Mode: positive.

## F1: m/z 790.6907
95.0854:29[C7H11+] 109.1012:22[C8H13+] 121.1013:27[C9H13+] 135.1171:25[C10H15+] 311.2584:21[C19H35O3+] 493.4259:23[C31H57O4+] 519.4414:100[C33H59O4+] 521.4572:95[C33H61O4+] 545.4571:39[C35H61O4+] 547.4727:61[C35H63O4+]
-> [M+NH4]+ of TG 46:3, C49H88O6 (rule-based lipid annotation). Retention 1585 s.

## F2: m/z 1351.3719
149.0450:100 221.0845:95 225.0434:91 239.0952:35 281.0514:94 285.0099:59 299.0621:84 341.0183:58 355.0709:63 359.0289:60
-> Not annotated. Retention 1587 s.

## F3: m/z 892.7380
91.0540:27[C7H7+] 93.0698:27[C7H9+] 95.0854:43[C7H11+] 121.1013:62[C9H13+] 135.1171:50[C10H15+] 219.2111:29[C16H27+] 237.2217:29[C16H29O+] 311.2589:48[C19H35O3+] 547.4729:100[C35H63O4+] 621.4890:60[C41H65O4+]
-> [M+NH4]+ of TG 54:8, C57H94O6 (rule-based lipid annotation). Retention 1594 s.

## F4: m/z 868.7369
95.0852:51[C7H11+] 121.1012:49[C9H13+] 135.1169:43[C10H15+] 203.1797:30[C15H23+] 237.2208:30[C16H29O+] 311.2585:61[C19H35O3+] 547.4717:100[C35H63O4+] 573.4920:35 597.4830:56 852.6110:45
-> Ion formula probably C55H98NO6+. Retention 1595 s.

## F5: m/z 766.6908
95.0854:15[C7H11+] 109.1012:13[C8H13+] 211.2060:13[C14H27O+] 237.2218:9[C16H29O+] 467.4100:12[C29H55O4+] 493.4259:45[C31H57O4+] 495.4416:57[C31H59O4+] 521.4572:100[C33H61O4+] 523.4728:20[C33H63O4+] 549.4880:31[C35H65O4+]
-> triacylglycerol; TG 44:1; C47H88O6; [M+NH4]+. Retention 1600 s.

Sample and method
Sample origin: Homo sapiens
Acquired on: LTQ Orbitrap Velos
Sample: time: 8 h; method: lipidomics LC-MS/MS positive mode, LTQ Orbitrap Velos; extract: chloroform/methanol lipid phase (MPLEx); treatment: Ebola virus infection; material: hepatocarcinoma cell line cells
Dataset: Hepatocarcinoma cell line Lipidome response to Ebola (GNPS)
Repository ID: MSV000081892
